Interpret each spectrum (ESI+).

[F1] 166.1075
56.0501, 6 "C3H6N+ (C3H10O4 lost)"
58.0658, 7 "C3H8N+ (C3H8O4 lost)"
74.0605, 9 "C3H8NO+ (C3H8O3 lost)"
84.9601, 6
115.9642, 11
118.0865, 75 "C5H12NO2+ (CH4O2 lost)"
119.9627, 4
122.0813, 5 "C4H12NO3+ (C2H4O lost)"
137.9869, 5
142.9668, 29
142.9785, 11
148.0394, 4
156.9576, 12
166.1075, 100 "C6H16NO4+ precursor"
Result: The ion is C6H16NO4+. (p = 0.93). Observed at 6.4 min.
Chance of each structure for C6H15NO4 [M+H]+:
- 2-hydroxy-N,N-bis(2-hydroxyethyl)ethanamine oxide, [O-][N+](CCO)(CCO)CCO 0.48
- not listed 0.52

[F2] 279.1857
208.0994, 15 "C14H12N2+•"
221.1076, 24 "C15H13N2+ (C4H10 lost)"
236.1308, 100 "C16H16N2+•"
237.1386, 85 "C16H17N2+ (C3H6 lost)"
279.1858, 18 "C19H23N2+ precursor"
Result: Likely formula C19H22N2 ([M+H]+, ion C19H23N2+). (p = 0.91). Observed at 6.5 min.
Chance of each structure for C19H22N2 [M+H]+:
- CCN(c1ccc(-c2cc3ccccc3[nH]2)cc1)C(C)C (in silico) 0.10
- not listed 0.90

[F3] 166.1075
56.0502, 9 "C3H6N+ (C3H10O4 lost)"
58.0658, 6 "C3H8N+ (C3H8O4 lost)"
74.0605, 8 "C3H8NO+ (C3H8O3 lost)"
83.9414, 4
84.9603, 6
115.9644, 11
116.9728, 4
118.0865, 76 "C5H12NO2+ (CH4O2 lost)"
122.0814, 6 "C4H12NO3+ (C2H4O lost)"
137.9872, 4
142.9669, 33
142.9785, 8
156.9573, 10
166.1076, 100 "C6H16NO4+ precursor"
Result: The ion is C6H16NO4+. (p = 0.93). Observed at 6.9 min.
Chance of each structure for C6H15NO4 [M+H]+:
- 2-hydroxy-N,N-bis(2-hydroxyethyl)ethanamine oxide, [O-][N+](CCO)(CCO)CCO 0.48
- not listed 0.52

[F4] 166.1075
56.0502, 7 "C3H6N+ (C3H10O4 lost)"
58.0657, 4 "C3H8N+ (C3H8O4 lost)"
74.0607, 8 "C3H8NO+ (C3H8O3 lost)"
84.9603, 6
114.9709, 4
115.9645, 8
118.0865, 74 "C5H12NO2+ (CH4O2 lost)"
119.9623, 4
122.0812, 4 "C4H12NO3+ (C2H4O lost)"
137.9870, 4
142.9669, 31
142.9789, 10
156.9573, 8
166.1077, 100 "C6H16NO4+ precursor"
Result: The ion is C6H16NO4+. (p = 1.00). Observed at 6.2 min.
Chance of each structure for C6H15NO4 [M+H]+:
- 2-hydroxy-N,N-bis(2-hydroxyethyl)ethanamine oxide, [O-][N+](CCO)(CCO)CCO 0.45
- not listed 0.55

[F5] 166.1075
56.0501, 6 "C3H6N+ (C3H10O4 lost)"
58.0659, 5 "C3H8N+ (C3H8O4 lost)"
74.0606, 5 "C3H8NO+ (C3H8O3 lost)"
84.9601, 7
114.9709, 5
115.9642, 9
118.0865, 78 "C5H12NO2+ (CH4O2 lost)"
122.0817, 4 "C4H12NO3+ (C2H4O lost)"
142.9669, 26
142.9786, 10
156.9576, 9
166.1075, 100 "C6H16NO4+ precursor"
Result: The ion is C6H16NO4+. (p = 1.00). Observed at 6.1 min.
Chance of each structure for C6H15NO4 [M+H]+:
- 2-hydroxy-N,N-bis(2-hydroxyethyl)ethanamine oxide, [O-][N+](CCO)(CCO)CCO 0.45
- not listed 0.55

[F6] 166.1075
56.0501, 7 "C3H6N+ (C3H10O4 lost)"
58.0658, 5 "C3H8N+ (C3H8O4 lost)"
74.0608, 8 "C3H8NO+ (C3H8O3 lost)"
84.9601, 11
115.9643, 9
116.9724, 5
118.0865, 83 "C5H12NO2+ (CH4O2 lost)"
122.0817, 4 "C4H12NO3+ (C2H4O lost)"
133.9748, 4
142.9668, 29
142.9785, 10
156.9578, 9
166.1075, 100 "C6H16NO4+ precursor"
Result: The ion is C6H16NO4+. (p = 0.93). Observed at 6.7 min.
Chance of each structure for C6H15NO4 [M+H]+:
- 2-hydroxy-N,N-bis(2-hydroxyethyl)ethanamine oxide, [O-][N+](CCO)(CCO)CCO 0.48
- not listed 0.52

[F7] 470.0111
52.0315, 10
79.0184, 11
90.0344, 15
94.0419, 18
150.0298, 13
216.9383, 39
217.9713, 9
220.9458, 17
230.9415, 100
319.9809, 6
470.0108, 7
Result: Iodonitrotetrazolium, C19H13IN5O2, [M]+, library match (level 2). SMILES [O-][N+](=O)c1ccc(-[n+]2nc(-c3ccccc3)nn2-c2ccc(I)cc2)cc1. Class: Organoheterocyclic compounds / Azoles. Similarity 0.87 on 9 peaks. Observed at 6.6 min.

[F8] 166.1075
56.0501, 12 "C3H6N+ (C3H10O4 lost)"
58.0658, 6 "C3H8N+ (C3H8O4 lost)"
74.0606, 9 "C3H8NO+ (C3H8O3 lost)"
84.9600, 6
93.0703, 5
114.9711, 5
115.9645, 7
118.0865, 70 "C5H12NO2+ (CH4O2 lost)"
122.0811, 4 "C4H12NO3+ (C2H4O lost)"
137.9870, 6
142.9671, 28
142.9788, 9
156.9576, 9
166.1077, 100 "C6H16NO4+ precursor"
Result: The ion is C6H16NO4+. (p = 1.00). Observed at 5.8 min.
Chance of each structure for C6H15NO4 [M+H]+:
- 2-hydroxy-N,N-bis(2-hydroxyethyl)ethanamine oxide, [O-][N+](CCO)(CCO)CCO 0.45
- not listed 0.55

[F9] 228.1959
55.0549, 17 "C4H7+ (C9H19NO2 lost)"
67.0549, 32 "C5H7+ (C8H19NO2 lost)"
69.0706, 20 "C5H9+ (C8H17NO2 lost)"
81.0704, 41 "C6H9+ (C7H17NO2 lost)"
83.0861, 36 "C6H11+ (C7H15NO2 lost)"
85.0655, 7 "C5H9O+ (C8H17NO lost)"
93.0706, 10 "C7H9+ (C6H17NO2 lost)"
95.0860, 100 "C7H11+ (C6H15NO2 lost)"
97.1017, 22 "C7H13+ (C6H13NO2 lost)"
109.1014, 51 "C8H13+ (C5H13NO2 lost)"
119.0863, 9 "C9H11+ (C4H15NO2 lost)"
133.1018, 11 "C10H13+ (C3H13NO2 lost)"
175.1482, 30 "C13H19+ (2 H2O + NH3 lost)"
193.1592, 10 "C13H21O+ (H2O + NH3 lost)"
Result: The ion is C13H26NO2+. Likely class: Fatty Acyls. (p = 1.00). Observed at 7.4 min.

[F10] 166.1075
56.0502, 6 "C3H6N+ (C3H10O4 lost)"
58.0659, 7 "C3H8N+ (C3H8O4 lost)"
74.0605, 9 "C3H8NO+ (C3H8O3 lost)"
83.9302, 4
84.9601, 8
114.9715, 4
115.9643, 11
116.9724, 6
118.0864, 77 "C5H12NO2+ (CH4O2 lost)"
122.0812, 6 "C4H12NO3+ (C2H4O lost)"
142.9669, 31
142.9782, 8
156.9573, 7
166.1075, 100 "C6H16NO4+ precursor"
Result: The ion is C6H16NO4+. (p = 0.93). Observed at 7.2 min.
Chance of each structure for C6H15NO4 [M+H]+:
- 2-hydroxy-N,N-bis(2-hydroxyethyl)ethanamine oxide, [O-][N+](CCO)(CCO)CCO 0.48
- not listed 0.52

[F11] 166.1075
56.0501, 7 "C3H6N+ (C3H10O4 lost)"
58.0658, 5 "C3H8N+ (C3H8O4 lost)"
74.0606, 7 "C3H8NO+ (C3H8O3 lost)"
83.9302, 5
84.9601, 11
96.0448, 11 "C5H6NO+ (CH10O3 lost)"
115.9642, 9
116.9729, 3
118.0865, 81 "C5H12NO2+ (CH4O2 lost)"
122.0811, 6 "C4H12NO3+ (C2H4O lost)"
142.9669, 29
142.9785, 9
156.9569, 8
166.1076, 100 "C6H16NO4+ precursor"
Result: The ion is C6H16NO4+. (p = 0.93). Observed at 7.1 min.
Chance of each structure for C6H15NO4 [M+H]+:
- 2-hydroxy-N,N-bis(2-hydroxyethyl)ethanamine oxide, [O-][N+](CCO)(CCO)CCO 0.48
- not listed 0.52

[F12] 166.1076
56.0501, 6 "C3H6N+ (C3H10O4 lost)"
58.0659, 6 "C3H8N+ (C3H8O4 lost)"
74.0606, 7 "C3H8NO+ (C3H8O3 lost)"
84.9603, 6
114.9715, 3
115.9644, 9
118.0866, 85 "C5H12NO2+ (CH4O2 lost)"
119.9625, 4
137.9861, 5
142.9669, 27
142.9789, 10
148.0396, 6
156.9582, 8
166.1077, 100 "C6H16NO4+ precursor"
Result: The ion is C6H16NO4+. (p = 1.00). Observed at 5.6 min.
Chance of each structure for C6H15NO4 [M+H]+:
- 2-hydroxy-N,N-bis(2-hydroxyethyl)ethanamine oxide, [O-][N+](CCO)(CCO)CCO 0.45
- not listed 0.55

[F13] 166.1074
56.0502, 11 "C3H6N+ (C3H10O4 lost)"
58.0659, 7 "C3H8N+ (C3H8O4 lost)"
74.0605, 8 "C3H8NO+ (C3H8O3 lost)"
81.0704, 6
84.9601, 8
114.9711, 4
115.9646, 8
118.0865, 79 "C5H12NO2+ (CH4O2 lost)"
122.0812, 6 "C4H12NO3+ (C2H4O lost)"
137.9868, 5
142.9669, 31
142.9784, 9
156.9574, 9
166.1076, 100 "C6H16NO4+ precursor"
Result: The ion is C6H16NO4+. (p = 0.93). Observed at 6.0 min.
Chance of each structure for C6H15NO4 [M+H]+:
- 2-hydroxy-N,N-bis(2-hydroxyethyl)ethanamine oxide, [O-][N+](CCO)(CCO)CCO 0.48
- not listed 0.52

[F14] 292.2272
81.0703, 21 "C6H9+"
93.0702, 23 "C7H9+ (C11H21NO2 lost)"
119.0853, 13 "C9H11+ (C9H19NO2 lost)"
133.1010, 13 "C10H13+ (C8H17NO2 lost)"
135.0805, 14 "C9H11O+ (C9H19NO lost)"
145.1014, 39 "C11H13+ (C7H17NO2 lost)"
159.1171, 27 "C12H15+ (C6H15NO2 lost)"
163.1116, 21 "C11H15O+ (C7H15NO lost)"
173.1331, 15 "C13H17+ (C5H13NO2 lost)"
177.1275, 22 "C12H17O+ (C6H13NO lost)"
247.2055, 18 "C17H27O+ (CH3NO lost)"
257.1899, 43 "C18H25O+ (H2O + NH3 lost)"
275.2006, 100 "C18H27O2+ (NH3 lost)"
292.2279, 68 "C18H30NO2+ precursor"
Result: The ion is C18H30NO2+. (p = 0.98). Observed at 7.3 min.

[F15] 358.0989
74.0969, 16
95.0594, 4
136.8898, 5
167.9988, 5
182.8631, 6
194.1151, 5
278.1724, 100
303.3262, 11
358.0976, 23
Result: Unassigned. Observed at 7.2 min.

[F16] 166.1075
56.0502, 7 "C3H6N+ (C3H10O4 lost)"
58.0658, 4 "C3H8N+ (C3H8O4 lost)"
74.0606, 7 "C3H8NO+ (C3H8O3 lost)"
84.9601, 6
114.9713, 7
115.9643, 8
118.0865, 69 "C5H12NO2+ (CH4O2 lost)"
119.9625, 4
122.0815, 3 "C4H12NO3+ (C2H4O lost)"
142.9668, 24
142.9790, 13
156.9573, 10
166.1076, 100 "C6H16NO4+ precursor"
Result: The ion is C6H16NO4+. (p = 1.00). Observed at 5.7 min.
Chance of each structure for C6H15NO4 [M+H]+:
- 2-hydroxy-N,N-bis(2-hydroxyethyl)ethanamine oxide, [O-][N+](CCO)(CCO)CCO 0.45
- not listed 0.55

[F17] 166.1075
56.0501, 9 "C3H6N+ (C3H10O4 lost)"
58.0658, 6 "C3H8N+ (C3H8O4 lost)"
74.0605, 6 "C3H8NO+ (C3H8O3 lost)"
84.9601, 5
114.9705, 7
115.9642, 8
118.0864, 73 "C5H12NO2+ (CH4O2 lost)"
119.9630, 5
122.0813, 8 "C4H12NO3+ (C2H4O lost)"
142.9671, 32
142.9785, 6
148.0390, 6
156.9573, 11
166.1075, 100 "C6H16NO4+ precursor"
Result: The ion is C6H16NO4+. (p = 0.93). Observed at 6.1 min.
Chance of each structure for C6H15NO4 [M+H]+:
- 2-hydroxy-N,N-bis(2-hydroxyethyl)ethanamine oxide, [O-][N+](CCO)(CCO)CCO 0.48
- not listed 0.52

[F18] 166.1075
56.0502, 8 "C3H6N+ (C3H10O4 lost)"
58.0658, 7 "C3H8N+ (C3H8O4 lost)"
74.0606, 7 "C3H8NO+ (C3H8O3 lost)"
84.9601, 7
115.9642, 10
116.9734, 5
118.0865, 77 "C5H12NO2+ (CH4O2 lost)"
122.0813, 4 "C4H12NO3+ (C2H4O lost)"
133.9745, 4
142.9670, 30
142.9785, 10
148.0397, 4
156.9577, 10
166.1076, 100 "C6H16NO4+ precursor"
Result: The ion is C6H16NO4+. (p = 0.93). Observed at 7.3 min.
Chance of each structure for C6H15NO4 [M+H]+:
- 2-hydroxy-N,N-bis(2-hydroxyethyl)ethanamine oxide, [O-][N+](CCO)(CCO)CCO 0.48
- not listed 0.52

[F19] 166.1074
56.0501, 10 "C3H6N+ (C3H10O4 lost)"
58.0658, 6 "C3H8N+ (C3H8O4 lost)"
74.0608, 7 "C3H8NO+ (C3H8O3 lost)"
84.9602, 4
114.9714, 4
115.9644, 10
116.9720, 4
118.0864, 74 "C5H12NO2+ (CH4O2 lost)"
122.0810, 4 "C4H12NO3+ (C2H4O lost)"
133.9745, 5
142.9670, 35
142.9783, 5
156.9581, 5
166.1076, 100 "C6H16NO4+ precursor"
Result: The ion is C6H16NO4+. (p = 0.93). Observed at 6.8 min.
Chance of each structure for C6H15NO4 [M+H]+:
- 2-hydroxy-N,N-bis(2-hydroxyethyl)ethanamine oxide, [O-][N+](CCO)(CCO)CCO 0.48
- not listed 0.52

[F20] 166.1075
56.0502, 10 "C3H6N+ (C3H10O4 lost)"
58.0657, 6 "C3H8N+ (C3H8O4 lost)"
74.0606, 8 "C3H8NO+ (C3H8O3 lost)"
83.9305, 4
84.9601, 6
114.9709, 5
115.9641, 11
118.0865, 85 "C5H12NO2+ (CH4O2 lost)"
137.9872, 3
142.9670, 27
142.9781, 7
156.9576, 9
166.1075, 100 "C6H16NO4+ precursor"
Result: The ion is C6H16NO4+. (p = 1.00). Observed at 6.6 min.
Chance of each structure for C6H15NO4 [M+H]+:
- 2-hydroxy-N,N-bis(2-hydroxyethyl)ethanamine oxide, [O-][N+](CCO)(CCO)CCO 0.45
- not listed 0.55

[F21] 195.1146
57.0704, 4 "C4H9+ (C4H11O3P lost)"
69.0705, 9 "C5H9+ (C3H11O3P lost)"
89.0600, 3
121.0414, 5
123.0807, 3
125.0365, 14 "C3H10O3P+ (C5H10 lost)"
135.0567, 3
135.1169, 4
137.0361, 4 "C4H10O3P+ (C4H10 lost)"
138.0659, 4
139.0519, 15 "C4H12O3P+ (C4H8 lost)"
153.0676, 6 "C5H14O3P+ (C3H6 lost)"
177.1040, 3
195.1146, 100 "C8H20O3P+ precursor"
Result: Likely formula C8H19O3P ([M+H]+, ion C8H20O3P+). Likely class: Organic phosphonic acids and derivatives. (p = 0.95). Observed at 6.2 min.
Chance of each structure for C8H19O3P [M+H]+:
- Octylphosphonic acid, CCCCCCCCP(=O)(O)O 0.27
- not listed 0.73

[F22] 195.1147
55.0549, 3 "C4H7+ (C4H13O3P lost)"
57.0706, 3 "C4H9+ (C4H11O3P lost)"
69.0705, 8 "C5H9+ (C3H11O3P lost)"
119.0856, 4
121.0417, 4
125.0365, 16 "C3H10O3P+ (C5H10 lost)"
135.0574, 3
135.1166, 3
137.0363, 3 "C4H10O3P+ (C4H10 lost)"
138.0663, 3
139.0518, 12 "C4H12O3P+ (C4H8 lost)"
153.0677, 5 "C5H14O3P+ (C3H6 lost)"
177.1040, 5
195.1150, 100 "C8H20O3P+ precursor"
Result: Likely formula C8H19O3P ([M+H]+, ion C8H20O3P+). Likely class: Organic phosphonic acids and derivatives. (p = 0.95). Observed at 6.4 min.
Chance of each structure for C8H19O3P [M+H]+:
- Octylphosphonic acid, CCCCCCCCP(=O)(O)O 0.27
- not listed 0.73

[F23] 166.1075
56.0501, 9 "C3H6N+ (C3H10O4 lost)"
58.0658, 8 "C3H8N+ (C3H8O4 lost)"
74.0605, 10 "C3H8NO+ (C3H8O3 lost)"
84.9602, 8
115.9646, 12
118.0865, 88 "C5H12NO2+ (CH4O2 lost)"
133.9413, 4
142.9670, 30
142.9782, 9
148.0402, 4
156.9573, 14
166.1076, 100 "C6H16NO4+ precursor"
Result: The ion is C6H16NO4+. (p = 0.93). Observed at 7.0 min.
Chance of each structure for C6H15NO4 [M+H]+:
- 2-hydroxy-N,N-bis(2-hydroxyethyl)ethanamine oxide, [O-][N+](CCO)(CCO)CCO 0.48
- not listed 0.52

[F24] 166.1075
56.0502, 6 "C3H6N+ (C3H10O4 lost)"
58.0657, 4 "C3H8N+ (C3H8O4 lost)"
74.0606, 8 "C3H8NO+ (C3H8O3 lost)"
84.9603, 5
96.0448, 7 "C5H6NO+ (CH10O3 lost)"
115.9642, 11
116.9732, 3
118.0864, 79 "C5H12NO2+ (CH4O2 lost)"
142.9669, 26
142.9786, 9
148.0389, 5
156.9579, 10
166.1075, 100 "C6H16NO4+ precursor"
Result: The ion is C6H16NO4+. (p = 0.93). Observed at 7.2 min.
Chance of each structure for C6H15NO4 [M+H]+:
- 2-hydroxy-N,N-bis(2-hydroxyethyl)ethanamine oxide, [O-][N+](CCO)(CCO)CCO 0.48
- not listed 0.52

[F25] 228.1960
55.0551, 26 "C4H7+ (C9H19NO2 lost)"
67.0549, 35 "C5H7+ (C8H19NO2 lost)"
69.0707, 24 "C5H9+ (C8H17NO2 lost)"
81.0704, 47 "C6H9+ (C7H17NO2 lost)"
83.0860, 39 "C6H11+ (C7H15NO2 lost)"
95.0861, 100 "C7H11+ (C6H15NO2 lost)"
97.1018, 23 "C7H13+ (C6H13NO2 lost)"
109.1015, 48 "C8H13+ (C5H13NO2 lost)"
119.0861, 11 "C9H11+ (C4H15NO2 lost)"
133.1014, 15 "C10H13+ (C3H13NO2 lost)"
163.9405, 15
175.1486, 32 "C13H19+ (2 H2O + NH3 lost)"
181.9520, 16
193.1589, 15 "C13H21O+ (H2O + NH3 lost)"
Result: The ion is C13H26NO2+. (p = 1.00). Observed at 7.3 min.

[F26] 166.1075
56.0501, 6 "C3H6N+ (C3H10O4 lost)"
58.0658, 4 "C3H8N+ (C3H8O4 lost)"
74.0604, 6 "C3H8NO+ (C3H8O3 lost)"
83.9304, 5
84.9602, 4
114.9711, 3
115.9641, 7
118.0865, 69 "C5H12NO2+ (CH4O2 lost)"
122.0809, 4 "C4H12NO3+ (C2H4O lost)"
133.9738, 3
142.9667, 26
142.9786, 10
156.9570, 7
166.1075, 100 "C6H16NO4+ precursor"
Result: The ion is C6H16NO4+. (p = 0.93). Observed at 5.9 min.
Chance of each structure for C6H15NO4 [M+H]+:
- 2-hydroxy-N,N-bis(2-hydroxyethyl)ethanamine oxide, [O-][N+](CCO)(CCO)CCO 0.48
- not listed 0.52

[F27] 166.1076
56.0502, 7 "C3H6N+ (C3H10O4 lost)"
58.0658, 7 "C3H8N+ (C3H8O4 lost)"
74.0606, 9 "C3H8NO+ (C3H8O3 lost)"
84.9602, 9
115.9644, 10
116.9726, 4
118.0865, 71 "C5H12NO2+ (CH4O2 lost)"
122.0815, 6 "C4H12NO3+ (C2H4O lost)"
133.9750, 3
137.9869, 4
142.9669, 25
142.9789, 8
156.9577, 9
166.1076, 100 "C6H16NO4+ precursor"
Result: The ion is C6H16NO4+. (p = 0.93). Observed at 6.5 min.
Chance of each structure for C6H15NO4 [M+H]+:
- 2-hydroxy-N,N-bis(2-hydroxyethyl)ethanamine oxide, [O-][N+](CCO)(CCO)CCO 0.48
- not listed 0.52

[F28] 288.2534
57.0706, 11 "C4H9+"
70.0658, 16 "C4H8N+"
71.0861, 6 "C5H11+"
85.1017, 5 "C6H13+"
88.0762, 100 "C4H10NO+"
106.0866, 40 "C4H12NO2+ (C12H22O lost)"
227.2006, 40 "C14H27O2+ (C2H7NO lost)"
288.2535, 10 "C16H34NO3+ precursor"
Result: [M+H]+ of Lauryl diethanolamide (C16H33NO3); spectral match. CCCCCCCCCCCC(=O)N(CCO)CCO Chain, branch and double-bond positions are not determined. Class: Lipids and lipid-like molecules > Fatty Acyls. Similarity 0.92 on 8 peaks. Observed at 7.4 min.

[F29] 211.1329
69.0705, 10 "C5H9+ (C7H10O3 lost)"
71.0498, 15 "C4H7O+ (C8H12O2 lost)"
95.0856, 6 "C7H11+ (C5H8O3 lost)"
107.0860, 4 "C8H11+ (C4H8O3 lost)"
111.0443, 21 "C6H7O2+ (C6H12O lost)"
123.0807, 100 "C8H11O+ (C4H8O2 lost)"
125.0963, 19 "C8H13O+ (C4H6O2 lost)"
141.0912, 5 "C8H13O2+ (C4H6O lost)"
151.1116, 14 "C10H15O+ (C2H4O2 lost)"
153.0911, 77 "C9H13O2+ (C3H6O lost)"
165.1278, 11 "C11H17O+ (CH2O2 lost)"
193.1219, 7
193.1592, 16
211.1328, 86 "C12H19O3+ precursor"
Result: The ion is C12H19O3+. (p = 1.00). Observed at 6.0 min.

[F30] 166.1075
56.0502, 6 "C3H6N+ (C3H10O4 lost)"
58.0657, 5 "C3H8N+ (C3H8O4 lost)"
74.0606, 8 "C3H8NO+ (C3H8O3 lost)"
114.9714, 7
115.9643, 12
118.0866, 74 "C5H12NO2+ (CH4O2 lost)"
122.0815, 4 "C4H12NO3+ (C2H4O lost)"
133.9751, 4
139.9825, 4
142.9669, 30
142.9788, 12
148.0394, 4
156.9578, 9
166.1076, 100 "C6H16NO4+ precursor"
Result: The ion is C6H16NO4+. (p = 0.93). Observed at 6.3 min.
Chance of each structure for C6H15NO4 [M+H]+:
- 2-hydroxy-N,N-bis(2-hydroxyethyl)ethanamine oxide, [O-][N+](CCO)(CCO)CCO 0.48
- not listed 0.52

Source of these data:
Acquired on: Q Exactive HF
This injection: method: LC-MS/MS positive mode, Q Exactive HF; run type: blank
Dataset: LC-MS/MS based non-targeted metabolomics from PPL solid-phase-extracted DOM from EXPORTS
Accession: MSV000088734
